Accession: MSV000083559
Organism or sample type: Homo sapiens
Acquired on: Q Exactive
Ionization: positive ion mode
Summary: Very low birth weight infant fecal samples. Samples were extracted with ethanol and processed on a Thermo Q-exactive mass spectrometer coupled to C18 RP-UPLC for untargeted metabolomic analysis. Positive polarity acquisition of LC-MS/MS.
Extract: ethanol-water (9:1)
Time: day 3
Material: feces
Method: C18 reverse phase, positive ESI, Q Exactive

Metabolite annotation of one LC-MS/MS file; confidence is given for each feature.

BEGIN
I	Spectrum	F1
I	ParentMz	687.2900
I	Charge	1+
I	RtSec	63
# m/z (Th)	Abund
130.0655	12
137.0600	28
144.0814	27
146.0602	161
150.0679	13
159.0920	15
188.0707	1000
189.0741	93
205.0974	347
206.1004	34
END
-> No confident match or formula.

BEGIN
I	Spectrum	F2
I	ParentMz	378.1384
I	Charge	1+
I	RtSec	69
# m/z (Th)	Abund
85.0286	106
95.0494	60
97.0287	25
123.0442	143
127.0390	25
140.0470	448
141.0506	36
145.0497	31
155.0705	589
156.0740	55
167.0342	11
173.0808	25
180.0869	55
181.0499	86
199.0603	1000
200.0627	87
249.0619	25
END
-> Glucosyringic acid, COc1cc(C(=O)O)cc(OC)c1OC1OC(CO)C(O)C(O)C1O or a close isomer (C15H20O10, [M+NH4]+). Class: Tannins.
Annotated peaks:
  m/z 199.0603 C9H11O5+
  m/z 181.0499 C9H9O4+
  m/z 180.0869 C6H14NO5+
  m/z 155.0705 C8H11O3+
  m/z 140.0470 C7H8O3+•
  m/z 123.0442 C7H7O2+
  m/z 95.0494 C6H7O+
  m/z 85.0286 C4H5O2+
Possible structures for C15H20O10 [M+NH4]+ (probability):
  Glucosyringic acid, COc1cc(C(=O)O)cc(OC)c1OC1OC(CO)C(O)C(O)C1O, p=0.40
  Benzoic acid + 1O, 2MeO, O-Hex, COc1cc(C(=O)OC2OC(CO)C(O)C(O)C2O)cc(OC)c1O, p=0.12
  something else, p=0.48

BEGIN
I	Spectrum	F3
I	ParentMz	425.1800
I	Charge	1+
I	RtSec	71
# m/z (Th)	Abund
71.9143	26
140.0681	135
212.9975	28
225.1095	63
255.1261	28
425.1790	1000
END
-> No annotation.

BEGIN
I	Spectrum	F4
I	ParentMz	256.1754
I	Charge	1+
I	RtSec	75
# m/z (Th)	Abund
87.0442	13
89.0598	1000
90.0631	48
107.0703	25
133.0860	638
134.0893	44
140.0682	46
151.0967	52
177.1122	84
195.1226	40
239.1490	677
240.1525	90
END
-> [M+NH4]+ of C10H22O6: pentaethylene glycol, OCCOCCOCCOCCOCCO. Class: Organooxygen compounds.
Annotated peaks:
  m/z 239.1490 C10H23O6+
  m/z 177.1122 C8H17O4+ (piece *CCOCCOCCOCCO)
  m/z 151.0967 C6H15O4+ (piece *OCCOCCOCCO)
  m/z 133.0860 C6H13O3+ (piece *CCOCCOCCO)
  m/z 89.0598 C4H9O2+ (piece *CCOCCO)
Possible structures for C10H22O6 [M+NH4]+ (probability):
  pentaethylene glycol, OCCOCCOCCOCCOCCO, p=0.91
  something else, p=0.09

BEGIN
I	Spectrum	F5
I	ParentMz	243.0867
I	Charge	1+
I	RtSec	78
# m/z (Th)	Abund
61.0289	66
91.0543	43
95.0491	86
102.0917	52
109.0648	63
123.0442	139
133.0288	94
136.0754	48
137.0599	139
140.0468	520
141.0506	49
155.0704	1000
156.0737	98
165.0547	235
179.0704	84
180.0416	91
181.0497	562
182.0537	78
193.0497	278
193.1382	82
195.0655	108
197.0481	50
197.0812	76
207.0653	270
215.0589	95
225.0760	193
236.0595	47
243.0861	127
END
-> Likely formula C11H14O6 ([M+H]+, ion C11H15O6+). Class: Organooxygen compounds.
Annotated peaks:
  m/z 243.0861 precursor
  m/z 225.0760 C11H13O5+
  m/z 207.0653 C11H11O4+
  m/z 197.0812 C10H13O4+
  m/z 195.0655 C10H11O4+
  m/z 193.0497 C10H9O4+
  m/z 181.0497 C9H9O4+
  m/z 179.0704 C10H11O3+
  m/z 165.0547 C9H9O3+
  m/z 155.0704 C8H11O3+
  m/z 140.0468 C7H8O3+•
  m/z 137.0599 C8H9O2+
  m/z 133.0288 C8H5O2+
  m/z 123.0442 C7H7O2+
  m/z 109.0648 C7H9O+
  m/z 95.0491 C6H7O+
  m/z 91.0543 C7H7+
  m/z 61.0289 C2H5O2+
Possible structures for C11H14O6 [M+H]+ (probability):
  2,3-dihydroxy-1-(4-hydroxy-3,5-dimethoxyphenyl)propan-1-one, COc1cc(C(=O)C(O)CO)cc(OC)c1O, p=0.48
  methyl 2-hydroxy-2-(4-hydroxy-3,5-dimethoxyphenyl)acetate, COC(=O)C(O)c1cc(OC)c(O)c(OC)c1, p=0.04
  something else, p=0.48

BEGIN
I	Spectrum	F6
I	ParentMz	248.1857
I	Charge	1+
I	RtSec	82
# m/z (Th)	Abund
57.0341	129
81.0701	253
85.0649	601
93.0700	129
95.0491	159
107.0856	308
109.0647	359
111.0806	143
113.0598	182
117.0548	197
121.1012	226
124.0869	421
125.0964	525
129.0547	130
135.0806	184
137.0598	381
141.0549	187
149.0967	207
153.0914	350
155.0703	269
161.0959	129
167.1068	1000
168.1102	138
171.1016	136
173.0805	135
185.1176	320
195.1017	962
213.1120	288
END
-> Likely formula C12H22O4 ([M+NH4]+, ion C12H26NO4+).
Annotated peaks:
  m/z 185.1176 C10H17O3+
  m/z 171.1016 C9H15O3+
  m/z 167.1068 C10H15O2+
  m/z 153.0914 C9H13O2+
  m/z 149.0967 C10H13O+
  m/z 135.0806 C9H11O+
  m/z 129.0547 C6H9O3+
  m/z 125.0964 C8H13O+
  m/z 121.1012 C9H13+
  m/z 117.0548 C5H9O3+
  m/z 113.0598 C6H9O2+
  m/z 111.0806 C7H11O+
  m/z 109.0647 C7H9O+
  m/z 107.0856 C8H11+
  m/z 95.0491 C6H7O+
  m/z 93.0700 C7H9+
  m/z 85.0649 C5H9O+
  m/z 81.0701 C6H9+
  m/z 57.0341 C3H5O+

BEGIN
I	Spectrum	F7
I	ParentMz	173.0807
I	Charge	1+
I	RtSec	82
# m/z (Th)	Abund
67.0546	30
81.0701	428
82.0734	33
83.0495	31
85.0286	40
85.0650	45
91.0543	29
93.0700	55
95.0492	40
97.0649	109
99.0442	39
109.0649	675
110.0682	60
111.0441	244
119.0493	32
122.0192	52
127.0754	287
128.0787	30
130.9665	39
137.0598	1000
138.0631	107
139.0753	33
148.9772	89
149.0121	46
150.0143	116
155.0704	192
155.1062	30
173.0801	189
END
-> Composition C8H13O4+; not identified further.
Annotated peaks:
  m/z 173.0801 precursor
  m/z 155.0704 C8H11O3+
  m/z 137.0598 C8H9O2+
  m/z 127.0754 C7H11O2+
  m/z 111.0441 C6H7O2+
  m/z 109.0649 C7H9O+
  m/z 97.0649 C6H9O+
  m/z 95.0492 C6H7O+
  m/z 93.0700 C7H9+
  m/z 85.0650 C5H9O+
  m/z 85.0286 C4H5O2+
  m/z 81.0701 C6H9+

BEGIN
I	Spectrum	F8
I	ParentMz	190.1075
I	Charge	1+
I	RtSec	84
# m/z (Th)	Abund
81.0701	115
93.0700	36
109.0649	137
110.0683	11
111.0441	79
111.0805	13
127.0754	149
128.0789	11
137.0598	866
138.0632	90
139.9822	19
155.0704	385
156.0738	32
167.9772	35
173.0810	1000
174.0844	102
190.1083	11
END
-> Composition C8H16NO4+; not identified further.
Annotated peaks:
  m/z 190.1083 precursor
  m/z 173.0810 C8H13O4+
  m/z 155.0704 C8H11O3+
  m/z 137.0598 C8H9O2+
  m/z 127.0754 C7H11O2+
  m/z 111.0441 C6H7O2+
  m/z 109.0649 C7H9O+
  m/z 81.0701 C6H9+

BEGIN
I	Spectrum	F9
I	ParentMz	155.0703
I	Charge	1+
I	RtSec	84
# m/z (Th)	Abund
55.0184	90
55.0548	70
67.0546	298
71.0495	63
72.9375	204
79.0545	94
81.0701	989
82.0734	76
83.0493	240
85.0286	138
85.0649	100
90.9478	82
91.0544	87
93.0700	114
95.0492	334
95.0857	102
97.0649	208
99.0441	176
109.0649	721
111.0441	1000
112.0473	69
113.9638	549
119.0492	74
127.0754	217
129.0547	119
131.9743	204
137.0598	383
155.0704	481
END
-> Composition C8H11O3+; not identified further.
Annotated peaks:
  m/z 155.0704 precursor
  m/z 137.0598 C8H9O2+
  m/z 129.0547 C6H9O3+
  m/z 127.0754 C7H11O2+
  m/z 119.0492 C8H7O+
  m/z 111.0441 C6H7O2+
  m/z 109.0649 C7H9O+
  m/z 99.0441 C5H7O2+
  m/z 97.0649 C6H9O+
  m/z 95.0492 C6H7O+
  m/z 93.0700 C7H9+
  m/z 91.0544 C7H7+
  m/z 85.0649 C5H9O+
  m/z 85.0286 C4H5O2+
  m/z 83.0493 C5H7O+
  m/z 81.0701 C6H9+
  m/z 79.0545 C6H7+
  m/z 71.0495 C4H7O+
  m/z 67.0546 C5H7+
  m/z 55.0548 C4H7+
  m/z 55.0184 C3H3O+

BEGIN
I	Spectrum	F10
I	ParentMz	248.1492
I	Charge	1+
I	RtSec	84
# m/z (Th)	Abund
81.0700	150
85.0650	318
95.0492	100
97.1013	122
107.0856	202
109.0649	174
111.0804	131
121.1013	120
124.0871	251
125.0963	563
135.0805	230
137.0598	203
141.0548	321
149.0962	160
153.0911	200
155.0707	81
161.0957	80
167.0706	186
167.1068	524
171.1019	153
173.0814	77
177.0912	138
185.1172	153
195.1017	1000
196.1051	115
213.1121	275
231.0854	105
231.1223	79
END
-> Likely formula C11H18O5 ([M+NH4]+, ion C11H22NO5+).
Annotated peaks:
  m/z 231.1223 C11H19O5+
  m/z 213.1121 C11H17O4+
  m/z 195.1017 C11H15O3+
  m/z 185.1172 C10H17O3+
  m/z 177.0912 C11H13O2+
  m/z 173.0814 C8H13O4+
  m/z 171.1019 C9H15O3+
  m/z 167.1068 C10H15O2+
  m/z 167.0706 C9H11O3+
  m/z 155.0707 C8H11O3+
  m/z 153.0911 C9H13O2+
  m/z 149.0962 C10H13O+
  m/z 137.0598 C8H9O2+
  m/z 135.0805 C9H11O+
  m/z 125.0963 C8H13O+
  m/z 121.1013 C9H13+
  m/z 111.0804 C7H11O+
  m/z 109.0649 C7H9O+
  m/z 107.0856 C8H11+
  m/z 97.1013 C7H13+
  m/z 95.0492 C6H7O+
  m/z 85.0650 C5H9O+
  m/z 81.0700 C6H9+

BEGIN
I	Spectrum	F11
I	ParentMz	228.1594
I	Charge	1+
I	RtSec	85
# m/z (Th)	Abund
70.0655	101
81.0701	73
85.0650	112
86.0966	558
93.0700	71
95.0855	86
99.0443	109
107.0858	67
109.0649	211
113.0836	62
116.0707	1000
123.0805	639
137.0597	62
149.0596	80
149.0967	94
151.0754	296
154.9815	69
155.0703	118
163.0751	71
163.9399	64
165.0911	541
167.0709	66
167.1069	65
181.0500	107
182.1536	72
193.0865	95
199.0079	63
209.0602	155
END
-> Composition C12H22NO3+; not identified further.
Annotated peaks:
  m/z 182.1536 C11H20NO+
  m/z 167.1069 C10H15O2+
  m/z 165.0911 C10H13O2+
  m/z 155.0703 C8H11O3+
  m/z 151.0754 C9H11O2+
  m/z 149.0967 C10H13O+
  m/z 123.0805 C8H11O+
  m/z 109.0649 C7H9O+
  m/z 107.0858 C8H11+
  m/z 99.0443 C5H7O2+
  m/z 95.0855 C7H11+
  m/z 93.0700 C7H9+
  m/z 85.0650 C5H9O+
  m/z 81.0701 C6H9+

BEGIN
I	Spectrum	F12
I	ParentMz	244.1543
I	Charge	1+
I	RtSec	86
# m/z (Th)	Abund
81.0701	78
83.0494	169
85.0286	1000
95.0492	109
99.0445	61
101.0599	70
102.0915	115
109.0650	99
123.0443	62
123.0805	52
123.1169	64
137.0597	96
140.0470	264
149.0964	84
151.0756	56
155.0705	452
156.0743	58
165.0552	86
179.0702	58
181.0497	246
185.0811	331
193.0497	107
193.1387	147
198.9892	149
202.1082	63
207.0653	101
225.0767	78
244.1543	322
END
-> Lipid: CAR 5:1 (C12H21NO4, [M+H]+). The chain is known only by its carbons and double bonds.
Annotated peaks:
  m/z 244.1543 precursor
  m/z 202.1082 C9H16NO4+
  m/z 185.0811 C9H13O4+
  m/z 155.0705 C8H11O3+
  m/z 151.0756 C9H11O2+
  m/z 149.0964 C10H13O+
  m/z 140.0470 C7H8O3+•
  m/z 123.1169 C9H15+
  m/z 123.0805 C8H11O+
  m/z 123.0443 C7H7O2+
  m/z 109.0650 C7H9O+
  m/z 102.0915 C5H12NO+
  m/z 101.0599 C5H9O2+
  m/z 99.0445 C5H7O2+
  m/z 95.0492 C6H7O+
  m/z 85.0286 C4H5O2+
  m/z 83.0494 C5H7O+
  m/z 81.0701 C6H9+
